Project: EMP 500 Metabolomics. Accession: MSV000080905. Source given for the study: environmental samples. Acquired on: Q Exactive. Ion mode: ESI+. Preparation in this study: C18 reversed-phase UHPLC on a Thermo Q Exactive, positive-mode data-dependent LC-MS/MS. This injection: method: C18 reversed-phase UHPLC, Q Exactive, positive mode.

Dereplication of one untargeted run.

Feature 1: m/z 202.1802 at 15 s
202.180 <999> [C11H24NO2+ (precursor)]
102.091 <466> [C5H12NO+]
62.061 <162> [C2H8NO+]
85.065 <25> [C5H9O+]
123.117 <24> [C9H15+]
146.118 <21> [C7H16NO2+]
57.070 <13>
84.081 <10> [C5H10N+ tetrahydropyridinium (piperidine type)]
-> Neutral formula C11H23NO2 ([M+H]+); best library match 4-Hydroxy-1-(2-hydroxyethyl)-2,2,6,6-tetramethylpiperidine, SMILES N1(CCO)C(C)(C)CC(O)CC1(C)C.

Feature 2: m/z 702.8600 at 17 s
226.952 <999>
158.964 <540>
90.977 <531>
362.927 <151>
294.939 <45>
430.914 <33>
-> No confident match or formula.

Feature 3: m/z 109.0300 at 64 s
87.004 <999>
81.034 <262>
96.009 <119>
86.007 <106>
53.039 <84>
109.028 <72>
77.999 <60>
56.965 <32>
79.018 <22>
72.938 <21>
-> Unassigned.

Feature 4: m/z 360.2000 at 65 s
102.092 <999> [C5H12NO+]
360.203 <475> [C17H30NO7+ (precursor)]
123.117 <249> [C9H15+]
81.070 <61> [C6H9+]
62.061 <58> [C2H8NO+]
128.107 <38>
-> Likely formula C17H29NO7 ([M+H]+, ion C17H30NO7+).
Ranked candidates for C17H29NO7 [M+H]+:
  CC1(C)CC(OC(=O)CC(CC(=O)O)C(=O)O)CC(C)(C)N1CCO (in silico) (0.13)
  something else (0.87)

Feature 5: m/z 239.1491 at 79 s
89.060 <999> [C4H9O2+]
117.055 <378> [C5H9O3+]
133.086 <356> [C6H13O3+]
84.960 <294>
87.044 <143> [C4H7O2+]
195.123 <138> [C8H19O5+]
73.029 <113> [C3H5O2+]
59.050 <101> [C3H7O+]
175.096 <64> [C8H15O4+]
167.062 <61>
62.983 <56>
-> Likely formula C10H22O6 ([M+H]+, ion C10H23O6+).
Ranked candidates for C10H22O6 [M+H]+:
  pentaethylene glycol, OCCOCCOCCOCCOCCO (0.30)
  something else (0.70)

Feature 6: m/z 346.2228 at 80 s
102.091 <999> [C5H12NO+]
346.223 <600> [C17H32NO6+ (precursor)]
123.117 <269> [C9H15+]
128.107 <74> [C7H14NO+]
242.905 <41>
84.082 <36>
58.056 <33>
50.999 <30>
-> Likely formula C17H31NO6 ([M+H]+, ion C17H32NO6+).
Ranked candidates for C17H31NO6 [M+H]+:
  CC1(C)CC(OC(=O)CCC(=O)OCCO)CC(C)(C)N1CCO (in silico) (0.16)
  CC1(C)CC(OCCOC(=O)CCC(=O)O)CC(C)(C)N1CCO (in silico) (0.05)
  something else (0.79)

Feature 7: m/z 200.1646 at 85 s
102.091 <999>
128.951 <254>
83.049 <173> [C5H7O+]
146.962 <164>
135.945 <84>
158.962 <81>
153.956 <62>
76.928 <53>
74.097 <50>
55.935 <45>
114.972 <41>
88.969 <35>
125.962 <35>
135.965 <32>
-> Ion formula C11H22NO2+; adduct and structure open.

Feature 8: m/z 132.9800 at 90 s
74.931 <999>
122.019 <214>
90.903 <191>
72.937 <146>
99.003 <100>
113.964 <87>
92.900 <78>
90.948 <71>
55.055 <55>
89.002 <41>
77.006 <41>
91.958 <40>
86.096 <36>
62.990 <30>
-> No annotation.

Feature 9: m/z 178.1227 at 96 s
178.123 <999> [C11H16NO+ (precursor)]
119.049 <328> [C8H7O+]
73.029 <135>
58.066 <132> [C3H8N+]
91.054 <124> [C7H7+]
118.086 <84>
88.022 <82>
155.975 <79>
128.951 <76>
155.934 <34>
146.961 <32>
59.049 <29> [C3H7O+]
172.953 <26>
161.060 <20>
-> Ion formula C11H16NO+; adduct and structure open.
Ranked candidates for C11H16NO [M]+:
  trimethyl(phenacyl)azanium, C[N+](C)(C)CC(=O)c1ccccc1 (0.40)
  (2-formylphenyl)methyl-trimethylazanium, C[N+](C)(C)Cc1ccccc1C=O (0.14)
  (3-formylphenyl)methyl-trimethylazanium, C[N+](C)(C)Cc1cccc(C=O)c1 (0.10)
  (4-formylphenyl)methyl-trimethylazanium, C[N+](C)(C)Cc1ccc(C=O)cc1 (0.03)
  something else (0.33)

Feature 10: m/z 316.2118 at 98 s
102.091 <999> [C5H12NO+]
316.212 <363> [C16H30NO5+ (precursor)]
123.117 <229> [C9H15+]
62.060 <56> [C2H8NO+]
81.070 <56> [C6H9+]
115.039 <42> [C5H7O3+]
128.107 <37>
84.081 <31>
103.095 <23>
-> Likely formula C16H29NO5 ([M+H]+, ion C16H30NO5+).
Ranked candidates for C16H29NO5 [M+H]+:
  COC(=O)CCC(=O)OCCN1C(C)(C)CC(O)CC1(C)C (0.11)
  CC1(C)CC(OC(=O)CCCC(=O)O)CC(C)(C)N1CCO (in silico) (0.03)
  COC(=O)CCC(=O)OC1CC(C)(C)N(CCO)C(C)(C)C1 (in silico) (0.03)
  something else (0.83)

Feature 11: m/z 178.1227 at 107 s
178.123 <999> [C11H16NO+ (precursor)]
119.049 <297> [C8H7O+]
58.066 <100> [C3H8N+]
73.029 <98>
88.022 <83>
118.086 <63>
155.975 <63>
91.054 <63> [C7H7+]
76.928 <16>
101.060 <14>
128.950 <13>
61.929 <12>
99.137 <11>
69.948 <10>
-> Ion formula C11H16NO+; adduct and structure open.
Ranked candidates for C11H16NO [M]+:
  trimethyl(phenacyl)azanium, C[N+](C)(C)CC(=O)c1ccccc1 (0.40)
  (2-formylphenyl)methyl-trimethylazanium, C[N+](C)(C)Cc1ccccc1C=O (0.14)
  (3-formylphenyl)methyl-trimethylazanium, C[N+](C)(C)Cc1cccc(C=O)c1 (0.10)
  (4-formylphenyl)methyl-trimethylazanium, C[N+](C)(C)Cc1ccc(C=O)cc1 (0.03)
  something else (0.33)

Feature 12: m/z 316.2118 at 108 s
102.091 <999> [C5H12NO+]
316.212 <462> [C16H30NO5+ (precursor)]
123.117 <241> [C9H15+]
81.070 <59> [C6H9+]
62.061 <52> [C2H8NO+]
115.039 <44> [C5H7O3+]
128.107 <37>
84.081 <25>
216.124 <25>
103.095 <25>
-> Likely formula C16H29NO5 ([M+H]+, ion C16H30NO5+). Likely class: Fatty Acyls.
Ranked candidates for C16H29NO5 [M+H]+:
  COC(=O)CCC(=O)OCCN1C(C)(C)CC(O)CC1(C)C (0.11)
  CC1(C)CC(OC(=O)CCCC(=O)O)CC(C)(C)N1CCO (in silico) (0.03)
  COC(=O)CCC(=O)OC1CC(C)(C)N(CCO)C(C)(C)C1 (in silico) (0.03)
  something else (0.83)

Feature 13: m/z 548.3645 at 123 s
89.060 <999> [C4H9O2+]
133.086 <747> [C6H13O3+]
177.112 <313> [C8H17O4+]
87.044 <108> [C4H7O2+]
503.304 <80> [C22H47O12+]
548.362 <67> [C24H54NO12+ (precursor)]
103.039 <31>
131.070 <30>
447.344 <22>
-> Likely formula C24H50O12 ([M+NH4]+, ion C24H54NO12+).
Ranked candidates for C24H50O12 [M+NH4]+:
  CCOCCOCCOCCOCCOCCOCCOCCOCCOCCOCCOCCO (in silico) (0.13)
  something else (0.87)

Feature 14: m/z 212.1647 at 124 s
97.065 <999> [C6H9O+]
212.165 <556> [C12H22NO2+ (precursor)]
195.138 <537> [C12H19O2+]
71.049 <196> [C4H7O+]
109.101 <184> [C8H13+]
87.044 <109> [C4H7O2+]
67.055 <109> [C5H7+]
177.128 <95> [C12H17O+]
93.070 <86> [C7H9+]
107.086 <69> [C8H11+]
97.101 <64> [C7H13+]
81.070 <63> [C6H9+]
149.133 <58> [C11H17+]
95.086 <55> [C7H11+]
-> Ion formula C12H22NO2+; adduct and structure open.

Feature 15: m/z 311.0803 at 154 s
311.080 <999> [C12H15N4O4S+ (precursor)]
156.077 <706> [C6H10N3O2+]
156.011 <635> [C6H6NO2S+]
108.044 <338> [C6H6NO+]
245.103 <197> [C12H13N4O2+]
250.178 <174>
92.050 <149> [C6H6N+]
218.023 <117> [C6H8N3O4S+]
155.069 <49>
251.181 <44>
154.061 <31> [C6H8N3O2+]
110.060 <26> [C6H8NO+]
173.059 <25>
230.080 <25>
-> Level 2: Sulfadimethoxine | C12H14N4O4S | [M+H]+ | COc1cc(NS(=O)(=O)c2ccc(N)cc2)nc(OC)n1 The spectrum does not separate it from Sulfadoxine (COc1ncnc(NS(=O)(=O)c2ccc(N)cc2)c1OC).

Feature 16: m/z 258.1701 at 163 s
113.060 <999> [C6H9O2+]
111.081 <601> [C7H11O+]
223.133 <340> [C13H19O3+]
241.143 <321> [C13H21O4+]
95.086 <75> [C7H11+]
121.101 <66> [C9H13+]
195.138 <59> [C12H19O2+]
240.101 <58>
254.835 <55>
177.127 <50> [C12H17O+]
81.070 <48> [C6H9+]
205.124 <48> [C13H17O2+]
109.101 <37>
242.862 <36>
-> Ion formula C13H24NO4+; adduct and structure open.

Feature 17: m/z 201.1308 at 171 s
201.130 <999> [C11H21OS+ (precursor)]
95.086 <228> [C7H11+]
77.006 <112> [C2H5OS+]
109.101 <91> [C8H13+]
151.148 <88> [C11H19+]
111.117 <55> [C8H15+]
76.928 <53>
69.070 <52> [C5H9+]
81.070 <51> [C6H9+]
83.086 <30> [C6H11+]
128.951 <23>
125.132 <22> [C9H17+]
101.059 <22>
80.948 <22>
-> Ion formula C11H21OS+; adduct and structure open.

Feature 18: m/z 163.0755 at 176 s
145.065 <999> [C10H9O+]
117.070 <636> [C9H9+]
163.076 <191> [C10H11O2+ (precursor)]
139.982 <143>
146.068 <77>
116.966 <60>
56.965 <47>
118.074 <40>
115.054 <34>
-> Likely formula C10H10O2 ([M+H]+, ion C10H11O2+).

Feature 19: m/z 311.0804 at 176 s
311.080 <999> [C12H15N4O4S+ (precursor)]
156.077 <793> [C6H10N3O2+ (piece *Nc1cc(OC)nc(OC)n1)]
156.012 <606> [C6H6NO2S+ (piece *S(=O)(=O)c1ccc(N)cc1)]
108.044 <323> [C6H6NO+]
245.104 <178> [C12H13N4O2+]
80.948 <96>
92.049 <95> [C6H6N+ (piece *c1ccc(N)cc1)]
193.013 <85>
218.023 <85> [C6H8N3O4S+ (piece *S(=O)(=O)Nc1cc(OC)nc(OC)n1)]
292.169 <59>
82.945 <59>
155.069 <28>
89.060 <24>
230.080 <24>
-> C12H14N4O4S, seen as [M+H]+. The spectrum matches Sulfadimethoxine, c1(N)ccc(S(=O)(=O)Nc2cc(OC)nc(OC)n2)cc1 (MSI level 2).

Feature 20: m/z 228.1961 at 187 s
95.086 <999> [C7H11+]
109.101 <616> [C8H13+]
81.070 <442> [C6H9+]
83.086 <441> [C6H11+]
175.148 <338> [C13H19+]
165.164 <228> [C12H21+]
228.196 <182> [C13H26NO2+ (precursor)]
69.070 <179> [C5H9+]
135.117 <171> [C10H15+]
67.055 <156> [C5H7+]
97.101 <141> [C7H13+]
55.055 <140> [C4H7+]
163.941 <134>
93.070 <129> [C7H9+]
-> Ion formula C13H26NO2+; adduct and structure open.

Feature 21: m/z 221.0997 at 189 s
221.099 <999> [C13H17OS+ (precursor)]
161.042 <370> [C10H9S+]
147.026 <350> [C9H7S+]
57.070 <86> [C4H9+]
203.089 <47> [C13H15S+]
58.066 <40>
204.097 <40> [C13H16S+•]
175.058 <33> [C11H11S+]
123.116 <33> [C9H15+]
171.116 <32>
119.049 <28> [C8H7O+]
69.070 <27> [C5H9+]
181.122 <27>
123.081 <26> [C8H11O+]
-> Ion formula C13H17OS+; adduct and structure open.

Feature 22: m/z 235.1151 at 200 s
235.115 <999> [C14H19OS+ (precursor)]
175.058 <272> [C11H11S+]
161.042 <205> [C10H9S+]
185.133 <96> [C14H17+]
189.073 <84> [C12H13S+]
217.105 <48> [C14H17S+]
218.113 <42> [C14H18S+•]
193.068 <36> [C11H13OS+]
69.070 <36> [C5H9+]
179.106 <28>
57.070 <25> [C4H9+]
173.133 <22> [C13H17+]
179.052 <20> [C10H11OS+]
184.125 <19>
-> Ion formula C14H19OS+; adduct and structure open.

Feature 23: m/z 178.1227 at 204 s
178.123 <999> [C11H16NO+ (precursor)]
119.049 <368> [C8H7O+]
122.060 <288> [C7H8NO+]
58.066 <146> [C3H8N+]
73.029 <117>
88.022 <110>
91.054 <94> [C7H7+]
118.086 <71>
57.070 <70> [C4H9+]
122.096 <66> [C8H12N+]
94.065 <53> [C6H8N+]
172.952 <32>
128.951 <29>
149.084 <29>
-> Likely formula C11H15NO ([M+H]+, ion C11H16NO+).

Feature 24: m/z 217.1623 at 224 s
217.162 <999> [C12H25OS+ (precursor)]
69.070 <265> [C5H9+]
97.101 <170> [C7H13+]
83.086 <152> [C6H11+]
77.006 <135> [C2H5OS+]
55.055 <120> [C4H7+]
57.070 <82> [C4H9+]
95.085 <82> [C7H11+]
111.117 <77> [C8H15+]
62.990 <70> [CH3OS+]
134.887 <66>
91.021 <60> [C3H7OS+]
85.101 <57> [C6H13+]
87.026 <54> [C4H7S+]
-> Likely formula C12H24OS ([M+H]+, ion C12H25OS+).
Ranked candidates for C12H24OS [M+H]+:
  CCCCCCCCCCCC=S=O (in silico) (0.10)
  something else (0.90)

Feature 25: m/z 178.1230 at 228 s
178.122 <999> [C11H16NO+ (precursor)]
119.049 <494> [C8H7O+]
91.054 <165> [C7H7+]
58.066 <162> [C3H8N+]
88.022 <132>
118.086 <111>
73.029 <108>
155.974 <46>
149.023 <32>
155.933 <25>
109.101 <24> [C8H13+]
93.070 <23> [C7H9+]
156.145 <20>
137.096 <19>
-> Ion formula C11H16NO+; adduct and structure open.
Ranked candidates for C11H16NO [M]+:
  trimethyl(phenacyl)azanium, C[N+](C)(C)CC(=O)c1ccccc1 (0.40)
  (2-formylphenyl)methyl-trimethylazanium, C[N+](C)(C)Cc1ccccc1C=O (0.14)
  (3-formylphenyl)methyl-trimethylazanium, C[N+](C)(C)Cc1cccc(C=O)c1 (0.10)
  (4-formylphenyl)methyl-trimethylazanium, C[N+](C)(C)Cc1ccc(C=O)cc1 (0.03)
  something else (0.33)

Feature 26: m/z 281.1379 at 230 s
135.081 <999> [C9H11O+]
107.086 <547> [C8H11+]
69.034 <406> [C4H5O+]
85.029 <122> [C4H5O2+]
83.049 <114> [C5H7O+]
57.034 <112> [C3H5O+]
61.029 <93> [C2H5O2+]
111.044 <90> [C6H7O2+]
129.055 <90> [C6H9O3+]
147.065 <80> [C6H11O4+]
91.039 <79> [C3H7O3+]
119.086 <74> [C9H11+]
81.034 <56> [C5H5O+]
136.084 <45>
-> Ion formula C15H21O5+; adduct and structure open.
Ranked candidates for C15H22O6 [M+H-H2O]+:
  Cc1ccc(C2OC(CO)C(O)C(C(O)CO)O2)cc1C (0.27)
  Cc1ccc(C2OCC(O)C(C(O)C(O)CO)O2)cc1C (0.09)
  Cc1ccc(C2OCC(O)C(C(O)C(O)CO)O2)c(C)c1 (0.07)
  something else (0.57)

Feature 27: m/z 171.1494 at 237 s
171.149 <999> [C9H19N2O+ (precursor)]
89.071 <813> [C3H9N2O+]
100.112 <655> [C6H14N+]
72.045 <593> [C3H6NO+]
148.977 <373>
88.953 <331>
142.147 <300>
130.061 <259>
130.967 <171>
83.086 <159> [C6H11+]
147.945 <108>
55.055 <100> [C4H7+]
113.107 <93> [C6H13N2+]
106.963 <81>
-> Likely formula C9H18N2O ([M+H]+, ion C9H19N2O+).
Ranked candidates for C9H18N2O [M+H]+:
  3-Cyclohexyl-1,1-dimethylurea, CN(C)C(=O)NC1CCCCC1 (0.33)
  1-Cyclohexyl-3-ethylurea, CCNC(=O)NC1CCCCC1 (0.04)
  something else (0.63)

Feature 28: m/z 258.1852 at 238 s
258.185 <999> [C17H24NO+ (precursor)]
95.086 <28> [C7H11+]
62.060 <23> [C2H8NO+]
57.070 <23> [C4H9+]
109.101 <22> [C8H13+]
123.117 <22> [C9H15+]
111.117 <13> [C8H15+]
69.070 <13> [C5H9+]
71.086 <11> [C5H11+]
216.139 <11> [C14H18NO+]
83.086 <10> [C6H11+]
81.070 <9> [C6H9+]
97.101 <8> [C7H13+]
240.269 <8>
-> Ion formula C17H24NO+; adduct and structure open.

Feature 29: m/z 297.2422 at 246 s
95.086 <999> [C7H11+]
81.070 <839> [C6H9+]
121.101 <800> [C9H13+]
279.232 <720> [C18H31O2+]
135.117 <707> [C10H15+]
109.101 <623> [C8H13+]
69.070 <551> [C5H9+]
57.070 <476> [C4H9+]
67.055 <475> [C5H7+]
83.086 <467> [C6H11+]
261.221 <423> [C18H29O+]
107.086 <398> [C8H11+]
93.070 <388> [C7H9+]
149.133 <356> [C11H17+]
-> Ion formula C18H33O3+; adduct and structure open.

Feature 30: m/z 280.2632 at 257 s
95.086 <999> [C7H11+]
81.070 <665> [C6H9+]
109.101 <614> [C8H13+]
231.211 <480> [C17H27+]
69.070 <418> [C5H9+]
121.101 <398> [C9H13+]
149.133 <388> [C11H17+]
123.117 <355> [C9H15+]
135.117 <345> [C10H15+]
67.055 <318> [C5H7+]
93.070 <296> [C7H9+]
83.086 <282> [C6H11+]
57.070 <173> [C4H9+]
245.226 <168> [C18H29+]
-> Ion formula C18H34NO+; adduct and structure open. Likely class: Fatty Acyls.

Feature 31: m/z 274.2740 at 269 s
274.274 <999> [C16H36NO2+ (precursor)]
88.076 <80> [C4H10NO+]
106.086 <53> [C4H12NO2+]
57.070 <28> [C4H9+]
167.143 <26>
62.060 <26> [C2H8NO+]
256.264 <25> [C16H34NO+]
117.055 <21>
70.065 <20> [C4H8N+]
102.091 <19> [C5H12NO+]
55.055 <17> [C4H7+]
69.070 <17> [C5H9+]
95.085 <15> [C7H11+]
66.886 <14>
-> Likely formula C16H35NO2 ([M+H]+, ion C16H36NO2+).
Ranked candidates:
  Lauryldiethanolamine, CCCCCCCCCCCCN(CCO)CCO as [M+H]+ (0.43)
  Palmitic acid, CCCCCCCCCCCCCCCC(=O)O as [M+NH4]+ (0.35)
  something else (0.22)

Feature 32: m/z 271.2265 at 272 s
95.086 <999> [C7H11+]
81.070 <974> [C6H9+]
109.101 <931> [C8H13+]
69.070 <744> [C5H9+]
83.086 <523> [C6H11+]
57.070 <506> [C4H9+]
97.101 <493> [C7H13+]
123.117 <462> [C9H15+]
71.086 <348> [C5H11+]
67.055 <305> [C5H7+]
111.117 <300> [C8H15+]
137.133 <282> [C10H17+]
77.006 <248>
217.196 <231> [C16H25+]
-> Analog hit: 8-hydroxy-8-(3-octyloxiran-2-yl)octanoic acid | CCCCCCCCC1OC1C(O)CCCCCCC(=O)O | [M+H]+ | delta -44.0262 | -C2H4O. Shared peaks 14, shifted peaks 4. Formula C16H30O3, [M+H]+. The link is tentative.

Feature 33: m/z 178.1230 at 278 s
178.122 <999> [C11H16NO+ (precursor)]
119.049 <507> [C8H7O+]
58.066 <175> [C3H8N+]
88.022 <172>
155.975 <172>
155.933 <158>
73.029 <158>
91.054 <137> [C7H7+]
171.014 <35>
128.951 <34>
118.087 <33>
136.087 <25>
-> Ion formula C11H16NO+; adduct and structure open.
Ranked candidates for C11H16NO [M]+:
  trimethyl(phenacyl)azanium, C[N+](C)(C)CC(=O)c1ccccc1 (0.40)
  (2-formylphenyl)methyl-trimethylazanium, C[N+](C)(C)Cc1ccccc1C=O (0.14)
  (3-formylphenyl)methyl-trimethylazanium, C[N+](C)(C)Cc1cccc(C=O)c1 (0.10)
  (4-formylphenyl)methyl-trimethylazanium, C[N+](C)(C)Cc1ccc(C=O)cc1 (0.03)
  something else (0.33)
